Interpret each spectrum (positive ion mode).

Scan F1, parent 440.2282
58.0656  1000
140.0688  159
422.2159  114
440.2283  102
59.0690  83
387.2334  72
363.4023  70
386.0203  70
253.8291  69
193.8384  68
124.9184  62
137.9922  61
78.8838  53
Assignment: Unknown. Retention time: 1.7 min.

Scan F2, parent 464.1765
127.0392  1000 C6H7O3+
103.0390  826 C4H7O3+
85.0285  706 C4H5O2+
145.0498  548 C6H9O4+
97.0286  197 C5H5O2+
163.0603  187 C6H11O5+
99.0442  182 C5H7O2+
249.0760  179 C13H13O5+
207.0657  157 C11H11O4+
109.0286  146 C6H5O2+
231.0653  141 C13H11O4+
247.0818  89 C10H15O7+
84.0810  86
128.0426  86
203.0707  82 C12H11O3+
169.0494  78 C8H9O4+
165.9330  62
199.0924  54
Assignment: The ion is C19H30NO12+. (p = 1.00). Retention time: 2.2 min.

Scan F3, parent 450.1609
85.0285  1000 C4H5O2+
71.0495  691 C4H7O+
129.0548  422 C6H9O3+
97.0284  166 C5H5O2+
147.0653  159 C6H11O4+
225.0756  142 C11H13O5+
115.0391  138 C5H7O3+
57.0341  97 C3H5O+
83.0494  94 C5H7O+
164.0921  90 C6H14NO4+
111.0442  54 C6H7O2+
279.1075  47 C11H19O8+ loss of C7H9NO4
155.0341  44 C7H7O4+
86.0322  41
69.0340  41 C4H5O+
259.0846  40
243.0869  39
371.0365  36
Assignment: Ion C18H28NO12+, likely [M+NH4]+ of C18H24O12; structure open. Class: Organooxygen compounds. (p = 0.98). Retention time: 2.2 min.

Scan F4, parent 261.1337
123.0807  1000 C8H11O+ loss of C4H10O5
151.0755  517 C9H11O2+ loss of C3H10O4
243.1228  500 C12H19O5+ loss of H2O
95.0856  394 C7H11+ loss of C5H10O6
81.0700  302 C6H9+ loss of C6H12O6
109.0650  271 C7H9O+ loss of C5H12O5
141.0911  267 C8H13O2+ loss of C4H8O4
169.0862  254 C9H13O3+ loss of C3H8O3
187.0969  214 C9H15O4+ loss of C3H6O2
105.0700  177 C8H9+ loss of C4H12O6
79.0545  165 C6H7+ loss of C6H14O6
167.1070  147 C10H15O2+ loss of C2H6O4
227.1278  146
179.1071  140 C11H15O2+ loss of CH6O4
74.0967  133
101.0599  130 C5H9O2+ loss of C7H12O4
161.0964  127 C11H13O+ loss of CH8O5
133.1016  119 C10H13+ loss of C2H8O6
Assignment: Level 4: C12H20O6 | [M+H]+. Retention time: 2.4 min.

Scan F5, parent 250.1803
232.1698  1000 C15H22NO+ loss of H2O
250.1803  611 precursor
133.0652  419 C9H9O+ loss of C6H15NO
201.1279  357 C14H17O+ loss of CH7NO
107.0493  318 C7H7O+ loss of C8H17NO
233.1732  188
159.0806  118
145.0651  102
202.1312  65
134.0685  44
81.0701  40 C6H9+ loss of C9H15NO2
173.0966  32 C12H13O+ loss of C3H11NO
121.0650  30 C8H9O+ loss of C7H15NO
Assignment: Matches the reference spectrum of N,O-Didesvenlafaxine. Formula C15H23NO2, ion [M+H]+, structure CNCC(c1ccc(O)cc1)C1(O)CCCCC1. (Organic oxygen compounds / Organooxygen compounds). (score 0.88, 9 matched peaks). Retention time: 2.4 min.

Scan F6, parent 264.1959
58.0656  1000 C3H8N+ dimethyliminium
264.1958  198 precursor
246.1853  194 C16H24NO+ loss of H2O
107.0492  44 C7H7O+ loss of C9H19NO
133.0651  42 C9H9O+ loss of C7H17NO
247.1888  40
59.0689  31
Assignment: Level 2: Desvenlafaxine | C16H25NO2 | [M+H]+ | C1CCCC(O)(C(CN(C)C)c2ccc(O)cc2)C1. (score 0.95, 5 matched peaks). Retention time: 2.5 min.

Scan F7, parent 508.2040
185.0812  1000 C9H13O4+
127.0392  390 C6H7O3+
145.0498  371 C6H9O4+
103.0391  347 C4H7O3+
85.0285  330 C4H5O2+
153.0549  188 C8H9O3+
227.0910  145 C11H15O5+
293.1020  130
251.0910  125 C13H15O5+
209.0811  114 C11H13O4+
186.0845  110
275.0914  99 C15H15O5+
163.0602  73 C6H11O5+
169.0498  65 C8H9O4+
97.0285  60 C5H5O2+
109.0286  59 C6H5O2+
99.0441  59 C5H7O2+
247.0811  54 C10H15O7+
Assignment: Ion C21H34NO13+, likely [M+NH4]+ of C21H30O13; structure open. (p = 0.99). Retention time: 2.7 min.
Candidates for C21H30O13 [M+NH4]+, with the chance of each: COc1cc(OC2OC(COC(=O)CC(C)(O)CC(=O)O)C(O)C(O)C2O)cc(OC)c1OC (in silico): 0.22; not listed: 0.78

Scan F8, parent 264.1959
246.1853  1000 C16H24NO+ loss of H2O
215.1431  641 C15H19O+ loss of CH7NO
264.1959  544 precursor
121.0650  542 C8H9O+ loss of C8H17NO
147.0807  344 C10H11O+ loss of C6H15NO
247.1888  187
173.0963  120
159.0805  106
216.1462  91
122.0682  68
135.0806  51
101.0599  44
227.1276  44
107.0857  43
81.0700  37
91.8885  37
166.1227  33
97.1013  33
Assignment: C16H25NO2, [M+H]+: N-Desmethylvenlafaxine or an isomer (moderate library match). CNCC(c1ccc(OC)cc1)C1(O)CCCCC1. (Phenol ethers). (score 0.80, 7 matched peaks). Retention time: 3.0 min.

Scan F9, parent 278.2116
58.0656  1000 C3H8N+
260.2010  173 C17H26NO+ loss of H2O
278.2116  143 precursor
121.0650  88 C8H9O+ loss of C9H19NO
215.1432  54 C15H19O+ loss of C2H9NO
261.2044  38
147.0807  37 C10H11O+ loss of C7H17NO
59.0689  36
Assignment: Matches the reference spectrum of Venlafaxine. Formula C17H27NO2, ion [M+H]+, structure COc1ccc(C(CN(C)C)C2(O)CCCCC2)cc1. Could also be Zenidolol (Cc1ccc(OCC(O)C(C)NC(C)C)c2c1CCC2). Belongs to Benzenoids / Phenol ethers. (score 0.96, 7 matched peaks). Retention time: 3.1 min.

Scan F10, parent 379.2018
379.2017  1000 precursor
110.0966  636 C7H12N+
128.1072  223 C7H14NO+
82.0653  176 C5H8N+
154.0864  140 C8H12NO2+
130.0655  117 C9H8N+
208.1124  95 C15H14N+ loss of C8H13NO3
111.0999  53
361.1909  47 C23H25N2O2+ loss of H2O
81.0700  43 C6H9+
206.0968  23
56.0500  21
196.0971  20
Assignment: Ion C23H27N2O3+, likely [M+H]+ of C23H26N2O3; structure open. (p = 1.00). Retention time: 3.3 min.
Candidates for C23H26N2O3 [M+H]+, with the chance of each: 4R-Hydroxy solifenacin, O=C(OC1CN2CCC1CC2)N1CC(O)c2ccccc2C1c1ccccc1: 0.44; O=C(OC1CC2CCN1CC2)N1CC(O)c2ccccc2C1c1ccccc1: 0.07; O=C(OC1CN2CCC1CC2)N1CCc2ccccc2C1(O)c1ccccc1: 0.06; not listed: 0.43

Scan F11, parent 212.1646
137.0965  1000 C9H13O+ loss of C3H9NO
149.0598  875
121.1014  847 C9H13+ loss of C3H9NO2
149.1326  836 C11H17+ loss of CH5NO2
88.0757  557 C4H10NO+ loss of C8H12O
105.0336  552 C7H5O+ loss of C5H17NO
195.1385  551 C12H19O2+ loss of NH3
150.0632  550
177.1277  480 C12H17O+ loss of H2O + NH3
107.0856  467 C8H11+ loss of C4H11NO2
109.1013  414 C8H13+ loss of C4H9NO2
111.0806  399 C7H11O+ loss of C5H11NO
135.1173  350 C10H15+ loss of C2H7NO2
106.0370  317
93.0700  290 C7H9+ loss of C5H13NO2
83.0857  284 C6H11+ loss of C6H11NO2
81.0700  277 C6H9+ loss of C6H13NO2
95.0856  271 C7H11+ loss of C5H11NO2
Assignment: The ion is C12H22NO2+. (p = 0.99). Retention time: 3.6 min.

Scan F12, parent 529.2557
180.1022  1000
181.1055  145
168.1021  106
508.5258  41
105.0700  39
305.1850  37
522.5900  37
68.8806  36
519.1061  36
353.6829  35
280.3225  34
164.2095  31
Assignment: Unknown. Retention time: 3.6 min.

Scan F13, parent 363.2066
363.2067  1000 precursor
110.0966  506 C7H12N+
105.0336  187 C7H5O+
193.1016  165 C15H13+ loss of C8H14N2O2
82.0653  118 C5H8N+
236.1070  93 C16H14NO+ loss of C7H13NO
90.9767  50
154.0865  44 C8H12NO2+
111.0999  34
115.0545  26 C9H7+
194.1049  24
158.9640  24
91.0542  21 C7H7+
81.0700  20 C6H9+
237.1104  18
95.0855  16
121.1014  16
Assignment: [M+H]+ of C23H26N2O2. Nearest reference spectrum Solifenacin, c1cccc2c1C(c1ccccc1)N(C(=O)OC1CN3CCC1CC3)CC2; the fit is partial, so an isomer is as likely. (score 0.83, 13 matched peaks). Retention time: 3.8 min.

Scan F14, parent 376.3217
376.3214  1000 precursor
149.0599  924 C9H9O2+
95.0856  633 C7H11+
109.1013  611 C8H13+
359.2945  598 C24H39O2+ loss of NH3
81.0700  595 C6H9+
135.1172  476 C10H15+
149.1327  471 C11H17+
107.0857  307 C8H11+
155.1069  298 C9H15O2+
121.1014  294 C9H13+
163.1482  293 C12H19+
133.1013  203 C10H13+
97.0649  202 C6H9O+
93.0699  192 C7H9+
137.0964  188 C9H13O+
177.1639  180 C13H21+ loss of C11H21NO2
151.1120  178 C10H15O+
Assignment: Best ion formula, uncertain: C24H42NO2+. (p = 0.75). Retention time: 4.2 min.

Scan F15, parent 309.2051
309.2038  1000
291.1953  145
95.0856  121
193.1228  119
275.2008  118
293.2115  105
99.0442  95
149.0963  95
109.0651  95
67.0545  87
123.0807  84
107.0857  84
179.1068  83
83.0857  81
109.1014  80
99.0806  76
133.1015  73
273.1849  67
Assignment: Not annotated. Retention time: 4.3 min.

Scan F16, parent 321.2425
303.2319  1000 C20H31O2+ loss of H2O
199.1698  381 C12H23O2+ loss of C8H10O
275.2372  351 C19H31O+ loss of CH2O2
304.2348  277
135.1174  106 C10H15+ loss of C10H18O3
133.1016  98 C10H13+ loss of C10H20O3
163.1120  97 C11H15O+ loss of C9H18O2
109.1014  86 C8H13+
121.1014  79 C9H13+
95.0857  72 C7H11+
107.0856  72 C8H11+
257.2262  63 C19H29+ loss of CH2O2 + H2O
147.1170  61 C11H15+ loss of C9H18O3
276.2401  57
81.0701  57 C6H9+
137.0965  54 C9H13O+ loss of C11H20O2
67.0545  53 C5H7+
159.1166  51 C12H15+ loss of C8H18O3
Assignment: The ion is C20H33O3+. (p = 1.00). Retention time: 4.6 min.

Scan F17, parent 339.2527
321.2422  1000 C20H33O3+ loss of H2O
259.1696  789 C17H23O2+ loss of C3H12O2
339.2513  413 precursor
303.2317  346 C20H31O2+ loss of 2 H2O
151.1120  336 C10H15O+ loss of C10H20O3
322.2466  242
95.0856  218 C7H11+
90.9767  173
209.0789  165
93.0700  157 C7H9+
109.1014  124 C8H13+
69.0702  123 C5H9+
137.0577  116
81.0701  115 C6H9+
251.2009  113 C16H27O2+ loss of C4H8O2
107.0856  107 C8H11+
305.1745  106
121.1015  104 C9H13+
Assignment: Ion C20H35O4+, likely [M+H]+ of C20H34O4; structure open. (p = 0.83). Retention time: 4.9 min.

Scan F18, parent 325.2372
307.2267  1000 C19H31O3+ loss of H2O
289.2165  532 C19H29O2+ loss of 2 H2O
165.1274  520 C11H17O+ loss of C8H16O3
137.0963  280 C9H13O+ loss of C10H20O3
261.2220  269 C18H29O+ loss of CH2O2 + H2O
95.0855  260 C7H11+
71.0858  250 C5H11+
81.0700  234 C6H9+
308.2310  227
109.1012  187 C8H13+
290.2196  175
99.0805  156 C6H11O+
121.1015  155 C9H13+
181.1588  153 C12H21O+ loss of C7H12O3
69.0702  148 C5H9+
93.0699  145 C7H9+
209.1903  140 C14H25O+ loss of C5H8O3
67.0546  137 C5H7+
Assignment: Ion C19H33O4+, likely [M+H]+ of C19H32O4; structure open. (p = 0.80). Retention time: 5.2 min.

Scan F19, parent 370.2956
307.2268  1000 C19H31O3+ loss of C2H9NO
289.2163  629 C19H29O2+ loss of C2H11NO2
308.2301  325
165.1276  246 C11H17O+
99.0806  124 C6H11O+
290.2197  113
90.9767  107
71.0858  106 C5H11+
109.1014  66 C8H13+
261.2216  63 C18H29O+ loss of C3H11NO3
181.1589  55 C12H21O+ loss of C9H19NO3
279.2317  50 C18H31O2+ loss of C3H9NO2
93.0699  46 C7H9+
81.0702  45 C6H9+
123.1170  42 C9H15+
95.0857  40 C7H11+
89.0598  39
166.1308  38
Assignment: Ion C21H40NO4+, likely [M+NH4]+ of C21H36O4; structure open. (p = 0.91). Retention time: 5.3 min.

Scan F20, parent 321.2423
151.1119  1000 C10H15O+ loss of C10H18O2
321.2423  855 precursor
179.1433  110 C12H19O+ loss of C8H14O2
152.1153  103
95.0855  58 C7H11+
303.2317  53 C20H31O2+ loss of H2O
123.0806  51 C8H11O+ loss of C12H22O2
109.1012  47 C8H13+
81.0700  46 C6H9+
221.1536  44 C14H21O2+ loss of C6H12O
Assignment: The ion is C20H33O3+. (p = 0.99). Retention time: 5.5 min.

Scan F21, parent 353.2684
335.2580  1000 C21H35O3+ loss of H2O
317.2476  837 C21H33O2+ loss of 2 H2O
165.1276  649 C11H17O+ loss of C10H20O3
289.2531  298 C20H33O+ loss of CH2O2 + H2O
71.0858  266 C5H11+
336.2625  258
318.2515  210
81.0701  204 C6H9+
99.0805  196 C6H11O+
209.1901  176 C14H25O+ loss of C7H12O3
109.0651  171 C7H9O+
95.0856  166 C7H11+
90.9768  155
109.1014  153 C8H13+
80.9481  138
119.0860  120 C9H11+
121.1016  115 C9H13+
93.0701  115 C7H9+
Assignment: The ion is C21H37O4+. (p = 1.00). Retention time: 5.8 min.

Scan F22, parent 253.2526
71.0858  1000 C5H11+ loss of C12H22O
57.0704  905 C4H9+ loss of C13H24O
81.0700  745 C6H9+ loss of C11H24O
123.1170  434 C9H15+ loss of C8H18O
141.1277  431 C9H17O+ loss of C8H16
95.0856  417 C7H11+ loss of C10H22O
69.0702  334 C5H9+ loss of C12H24O
253.2522  326 precursor
109.1014  304 C8H13+ loss of C9H20O
83.0856  289 C6H11+ loss of C11H22O
97.1014  271 C7H13+ loss of C10H20O
67.0546  265 C5H7+ loss of C12H26O
55.0547  188 C4H7+ loss of C13H26O
123.0418  179
184.8892  156
212.2375  145
87.0442  130
235.2421  110 C17H31+ loss of H2O
Assignment: The ion is C17H33O+. Class: Fatty Acyls. (p = 1.00). Retention time: 6.2 min.

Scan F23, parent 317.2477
317.2477  1000 precursor
95.0856  526 C7H11+
121.1012  314 C9H13+ loss of C12H20O2
109.1012  312 C8H13+
81.0701  285 C6H9+
147.1171  250 C11H15+ loss of C10H18O2
133.1016  243 C10H13+ loss of C11H20O2
67.0547  238 C5H7+
161.1326  200 C12H17+ loss of C9H16O2
97.0649  195 C6H9O+
135.1171  177 C10H15+ loss of C11H18O2
93.0699  172 C7H9+
175.1487  172 C13H19+ loss of C8H14O2
149.1326  162 C11H17+ loss of C10H16O2
119.0858  162 C9H11+ loss of C12H22O2
99.0441  153 C5H7O2+
79.0545  148 C6H7+
107.0856  142 C8H11+
Assignment: The ion is C21H33O2+. (p = 1.00). Retention time: 6.5 min.

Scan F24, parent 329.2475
329.2475  1000 precursor
81.0700  353 C6H9+
93.0699  342 C7H9+
121.1014  311 C9H13+
95.0855  307 C7H11+
133.1015  302 C10H13+ loss of C12H20O2
119.0858  288 C9H11+
131.0858  265 C10H11+ loss of C12H22O2
161.1325  259 C12H17+ loss of C10H16O2
67.0546  252 C5H7+
147.1171  252 C11H15+ loss of C11H18O2
107.0856  240 C8H11+
109.1013  236 C8H13+
145.1014  227 C11H13+ loss of C11H20O2
91.0543  216 C7H7+
105.0700  203 C8H9+
175.1484  201 C13H19+ loss of C9H14O2
135.1170  197 C10H15+ loss of C12H18O2
Assignment: The ion is C22H33O2+. Class: Fatty Acyls. (p = 1.00). Retention time: 6.5 min.

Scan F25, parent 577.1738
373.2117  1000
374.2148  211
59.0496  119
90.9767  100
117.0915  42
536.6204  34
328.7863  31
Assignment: Unknown. Retention time: 6.6 min.

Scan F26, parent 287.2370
269.2264  1000 C20H29+ loss of H2O
287.2371  982 precursor
81.0700  277 C6H9+
123.0806  271 C8H11O+ loss of C12H20
121.1014  262 C9H13+ loss of C11H18O
111.0807  247 C7H11O+ loss of C13H20
184.8892  238
97.0650  215 C6H9O+ loss of C14H22
270.2300  214
149.1327  211 C11H17+ loss of C9H14O
159.1168  207 C12H15+ loss of C8H16O
173.1327  205 C13H17+ loss of C7H14O
109.1014  204 C8H13+ loss of C12H18O
145.1015  192 C11H13+ loss of C9H18O
123.1170  184 C9H15+ loss of C11H16O
203.1800  183 C15H23+ loss of C5H8O
187.1486  176 C14H19+ loss of C6H12O
107.0856  174 C8H11+ loss of C12H20O
Assignment: The ion is C20H31O+. (p = 1.00). Retention time: 6.7 min.
